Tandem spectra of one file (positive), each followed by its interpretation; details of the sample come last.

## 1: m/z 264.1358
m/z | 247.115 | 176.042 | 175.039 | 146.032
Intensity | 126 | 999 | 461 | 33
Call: No annotation. tR 274 s.

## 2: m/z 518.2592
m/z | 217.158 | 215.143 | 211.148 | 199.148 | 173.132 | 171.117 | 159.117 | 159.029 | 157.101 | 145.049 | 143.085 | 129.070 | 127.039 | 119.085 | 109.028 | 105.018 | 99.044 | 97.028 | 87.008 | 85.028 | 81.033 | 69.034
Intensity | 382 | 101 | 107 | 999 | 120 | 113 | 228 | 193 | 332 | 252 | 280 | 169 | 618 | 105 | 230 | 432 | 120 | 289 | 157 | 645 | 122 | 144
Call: C24H40NO11+; most likely C24H36O11 as [M+NH4]+. No structure assigned. tR 287 s.
Peaks: 217.158: C15H21O+; 215.143: C15H19O+; 211.148: C16H19+; 199.148: C15H19+; 173.132: C13H17+; 171.117: C13H15+; 159.117: C12H15+; 159.029: C6H7O5+; 157.101: C12H13+; 145.049: C6H9O4+; 143.085: C11H11+; 129.070: C10H9+; 127.039: C6H7O3+; 119.085: C9H11+; 109.028: C6H5O2+; 105.018: C3H5O4+; 99.044: C5H7O2+; 97.028: C5H5O2+; 87.008: C3H3O3+; 85.028: C4H5O2+; 81.033: C5H5O+; 69.034: C4H5O+

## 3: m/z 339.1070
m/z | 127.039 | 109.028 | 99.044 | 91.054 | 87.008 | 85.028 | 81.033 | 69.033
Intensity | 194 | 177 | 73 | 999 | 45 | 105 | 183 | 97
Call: Composition C16H19O8+; not identified further. tR 293 s.
Peaks: 127.039: C6H7O3+; 109.028: C6H5O2+; 99.044: C5H7O2+; 91.054: C7H7+; 87.008: C3H3O3+; 85.028: C4H5O2+; 81.033: C5H5O+; 69.033: C4H5O+

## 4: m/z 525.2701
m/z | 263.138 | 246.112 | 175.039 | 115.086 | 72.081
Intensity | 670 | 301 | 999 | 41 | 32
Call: Composition C28H37N4O6+; not identified further. tR 274 s.
Peaks: 263.138: C14H19N2O3+; 246.112: C14H16NO3+; 175.039: C10H7O3+; 115.086: C5H11N2O+

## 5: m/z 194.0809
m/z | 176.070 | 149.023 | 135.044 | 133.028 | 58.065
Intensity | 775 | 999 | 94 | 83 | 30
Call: C10H12NO3+; most likely C10H11NO3 as [M+H]+. No structure assigned. tR 267 s.
Chance of each structure for C10H11NO3 [M+H]+: 0.10 2-(dimethylcarbamoyl)benzoic acid, CN(C)C(=O)c1ccccc1C(=O)O; 0.07 2-(ethylcarbamoyl)benzoic acid, CCNC(=O)c1ccccc1C(=O)O (in silico); 0.83 something else
Peaks: 176.070: C10H10NO2+; 149.023: C8H5O3+; 135.044: C8H7O2+; 133.028: C8H5O2+

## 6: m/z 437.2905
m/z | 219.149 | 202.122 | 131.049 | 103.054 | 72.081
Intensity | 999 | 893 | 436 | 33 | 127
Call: Composition C26H37N4O2+; not identified further. tR 269 s.
Peaks: 219.149: C13H19N2O+; 202.122: C13H16NO+; 131.049: C9H7O+; 72.081: C4H10N+

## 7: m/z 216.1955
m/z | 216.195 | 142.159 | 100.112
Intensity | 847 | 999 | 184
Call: C12H26NO2+; most likely C12H25NO2 as [M+H]+. No structure assigned. tR 278 s.
Chance of each structure for C12H25NO2 [M+H]+: 0.10 3-(dibutylamino)-2-methylpropanoic acid, CCCCN(CCCC)CC(C)C(=O)O; 0.05 methyl 3-(dibutylamino)propanoate, CCCCN(CCCC)CCC(=O)OC; 0.85 something else
Peaks: 216.195: precursor; 142.159: C9H20N+; 100.112: C6H14N+

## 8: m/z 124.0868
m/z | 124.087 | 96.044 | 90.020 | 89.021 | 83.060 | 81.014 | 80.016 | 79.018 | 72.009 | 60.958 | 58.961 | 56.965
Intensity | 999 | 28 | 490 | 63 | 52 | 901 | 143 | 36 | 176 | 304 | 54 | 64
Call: Not annotated. tR 287 s.

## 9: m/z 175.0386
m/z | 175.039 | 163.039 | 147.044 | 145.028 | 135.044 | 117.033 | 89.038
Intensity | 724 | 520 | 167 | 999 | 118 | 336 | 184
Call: Composition C10H7O3+; not identified further. Likely class: Cinnamic acids and derivatives. tR 274 s.
Peaks: 175.039: precursor; 147.044: C9H7O2+; 145.028: C9H5O2+; 117.033: C8H5O+; 89.038: C7H5+

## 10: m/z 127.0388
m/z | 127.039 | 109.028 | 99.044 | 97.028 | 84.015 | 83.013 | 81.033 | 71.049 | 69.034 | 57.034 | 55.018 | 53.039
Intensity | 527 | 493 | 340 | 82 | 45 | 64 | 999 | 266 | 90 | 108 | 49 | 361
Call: Composition C6H7O3+; not identified further. Possibly formed in the source. tR 293 s.
Peaks: 127.039: precursor; 109.028: C6H5O2+; 99.044: C5H7O2+; 97.028: C5H5O2+; 83.013: C4H3O2+; 81.033: C5H5O+; 71.049: C4H7O+; 69.034: C4H5O+; 57.034: C3H5O+; 55.018: C3H3O+; 53.039: C4H5+

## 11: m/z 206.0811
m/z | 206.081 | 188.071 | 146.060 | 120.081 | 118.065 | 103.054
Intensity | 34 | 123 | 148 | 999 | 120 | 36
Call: Composition C11H12NO3+; not identified further. Possibly formed in the source. tR 290 s.
Peaks: 206.081: precursor; 188.071: C11H10NO2+; 146.060: C9H8NO+; 120.081: C8H10N+; 118.065: C8H8N+

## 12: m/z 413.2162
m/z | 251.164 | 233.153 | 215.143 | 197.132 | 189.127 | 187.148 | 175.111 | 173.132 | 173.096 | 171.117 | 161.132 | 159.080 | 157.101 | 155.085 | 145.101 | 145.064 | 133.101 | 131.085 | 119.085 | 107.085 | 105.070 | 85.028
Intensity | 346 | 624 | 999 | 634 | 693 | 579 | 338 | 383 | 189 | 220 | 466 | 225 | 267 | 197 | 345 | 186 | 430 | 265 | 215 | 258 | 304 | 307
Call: Composition C21H33O8+; not identified further. Likely class: Prenol lipids. tR 280 s.
Peaks: 251.164: C15H23O3+; 233.153: C15H21O2+; 215.143: C15H19O+; 197.132: C15H17+; 189.127: C13H17O+; 187.148: C14H19+; 175.111: C12H15O+; 173.132: C13H17+; 173.096: C12H13O+; 171.117: C13H15+; 161.132: C12H17+; 159.080: C11H11O+; 157.101: C12H13+; 155.085: C12H11+; 145.101: C11H13+; 145.064: C10H9O+; 133.101: C10H13+; 131.085: C10H11+; 119.085: C9H11+; 107.085: C8H11+; 105.070: C8H9+; 85.028: C4H5O2+

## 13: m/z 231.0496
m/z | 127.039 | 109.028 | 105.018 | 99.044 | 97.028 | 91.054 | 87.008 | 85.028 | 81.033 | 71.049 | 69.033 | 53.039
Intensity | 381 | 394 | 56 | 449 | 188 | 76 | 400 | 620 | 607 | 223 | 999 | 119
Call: Composition C9H11O7+; not identified further. tR 294 s.
Peaks: 127.039: C6H7O3+; 109.028: C6H5O2+; 105.018: C3H5O4+; 99.044: C5H7O2+; 97.028: C5H5O2+; 91.054: C7H7+; 87.008: C3H3O3+; 85.028: C4H5O2+; 81.033: C5H5O+; 71.049: C4H7O+; 69.033: C4H5O+; 53.039: C4H5+

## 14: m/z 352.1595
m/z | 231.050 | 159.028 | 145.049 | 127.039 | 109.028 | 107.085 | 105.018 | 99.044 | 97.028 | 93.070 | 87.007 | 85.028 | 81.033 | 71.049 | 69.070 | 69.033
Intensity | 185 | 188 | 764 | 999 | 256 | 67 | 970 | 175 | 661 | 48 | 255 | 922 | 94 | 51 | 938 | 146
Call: C14H26NO9+; most likely C14H22O9 as [M+NH4]+. No structure assigned. tR 276 s.
Chance of each structure for C14H22O9 [M+NH4]+: 0.10 CC(C)=CCOC1OC(COC(=O)CC(=O)O)C(O)C(O)C1O (in silico); 0.04 C=CC(C)(C)OC1OC(COC(=O)CC(=O)O)C(O)C(O)C1O (in silico); 0.86 something else
Peaks: 159.028: C6H7O5+; 145.049: C6H9O4+; 127.039: C6H7O3+; 109.028: C6H5O2+; 107.085: C8H11+; 105.018: C3H5O4+; 99.044: C5H7O2+; 97.028: C5H5O2+; 93.070: C7H9+; 87.007: C3H3O3+; 85.028: C4H5O2+; 81.033: C5H5O+; 71.049: C4H7O+; 69.070: C5H9+; 69.033: C4H5O+

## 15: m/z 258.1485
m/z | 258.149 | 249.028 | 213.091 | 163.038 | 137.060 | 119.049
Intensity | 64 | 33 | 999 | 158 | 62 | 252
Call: Composition C16H20NO2+; not identified further. tR 287 s.
Peaks: 258.149: precursor; 213.091: C14H13O2+; 137.060: C8H9O2+; 119.049: C8H7O+

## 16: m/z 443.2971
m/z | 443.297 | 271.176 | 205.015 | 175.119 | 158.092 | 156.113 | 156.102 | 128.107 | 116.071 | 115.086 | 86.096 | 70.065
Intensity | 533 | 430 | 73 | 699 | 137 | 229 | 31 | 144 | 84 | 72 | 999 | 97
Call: C20H39N6O5+; most likely C20H38N6O5 as [M+H]+. No structure assigned. tR 266 s.
Chance of each structure for C20H38N6O5 [M+H]+: 0.30 Leupeptin acid, CC(=O)NC(CC(C)C)C(=O)NC(CC(C)C)C(=O)NC(CCCN=C(N)N)C(=O)O; 0.70 something else
Peaks: 443.297: precursor; 271.176: C12H23N4O3+; 175.119: C6H15N4O2+; 158.092: C6H12N3O2+; 156.113: C7H14N3O+; 128.107: C7H14NO+; 116.071: C5H10NO2+; 115.086: C5H11N2O+; 86.096: C5H12N+; 70.065: C4H8N+

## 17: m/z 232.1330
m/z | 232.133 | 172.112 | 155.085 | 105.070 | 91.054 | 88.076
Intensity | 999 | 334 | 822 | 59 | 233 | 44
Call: Composition C14H18NO2+; not identified further. tR 291 s.
Peaks: 232.133: precursor; 172.112: C12H14N+; 155.085: C12H11+; 105.070: C8H9+; 91.054: C7H7+; 88.076: C4H10NO+

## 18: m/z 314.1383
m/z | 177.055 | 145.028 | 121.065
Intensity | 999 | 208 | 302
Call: Composition C18H20NO4+; not identified further. Likely class: Phenols. tR 289 s.
Peaks: 177.055: C10H9O3+; 145.028: C9H5O2+; 121.065: C8H9O+

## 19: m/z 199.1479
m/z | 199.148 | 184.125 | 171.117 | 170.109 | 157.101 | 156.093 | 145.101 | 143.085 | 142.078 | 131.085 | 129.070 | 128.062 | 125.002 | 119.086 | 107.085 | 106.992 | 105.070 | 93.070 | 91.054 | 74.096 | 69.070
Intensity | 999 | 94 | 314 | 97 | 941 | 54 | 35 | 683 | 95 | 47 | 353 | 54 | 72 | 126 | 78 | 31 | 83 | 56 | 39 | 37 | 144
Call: Composition C15H19+; not identified further. tR 288 s.
Peaks: 199.148: precursor; 171.117: C13H15+; 170.109: C13H14+•; 157.101: C12H13+; 143.085: C11H11+; 142.078: C11H10+•; 131.085: C10H11+; 129.070: C10H9+; 119.086: C9H11+; 107.085: C8H11+; 105.070: C8H9+; 93.070: C7H9+; 91.054: C7H7+; 69.070: C5H9+

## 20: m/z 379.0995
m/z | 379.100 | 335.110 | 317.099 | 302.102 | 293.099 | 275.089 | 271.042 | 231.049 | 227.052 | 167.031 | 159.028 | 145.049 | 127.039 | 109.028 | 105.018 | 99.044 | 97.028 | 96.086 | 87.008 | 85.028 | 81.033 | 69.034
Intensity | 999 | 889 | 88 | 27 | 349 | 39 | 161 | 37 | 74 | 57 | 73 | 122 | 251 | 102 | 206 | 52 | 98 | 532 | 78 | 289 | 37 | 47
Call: C16H20NaO9+; most likely C16H20O9 as [M+Na]+. No structure assigned. tR 292 s.
Chance of each structure for C16H20O9 [M+Na]+: 0.44 O=C(O)CC(=O)OCC1OC(OCc2ccccc2)C(O)C(O)C1O; 0.04 Cc1ccc(OC2OC(COC(=O)CC(=O)O)C(O)C(O)C2O)cc1 (in silico); 0.52 something else
Peaks: 379.100: precursor; 335.110: C15H20NaO7+; 317.099: C15H18NaO6+; 293.099: C13H18NaO6+; 275.089: C13H16NaO5+; 271.042: C9H12NaO8+; 231.049: C9H11O7+; 227.052: C8H12NaO6+; 167.031: C6H8NaO4+; 159.028: C6H7O5+; 145.049: C6H9O4+; 127.039: C6H7O3+; 109.028: C6H5O2+; 105.018: C3H5O4+; 99.044: C5H7O2+; 97.028: C5H5O2+; 87.008: C3H3O3+; 85.028: C4H5O2+; 81.033: C5H5O+; 69.034: C4H5O+

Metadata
Sample origin: Nicotiana benthamiana
Instrument: Q Exactive
Sample: genotype: transient expression of PmSPS1, KOMT1 and CYP719A26; treatment: fed cinnamic acid-d6
Data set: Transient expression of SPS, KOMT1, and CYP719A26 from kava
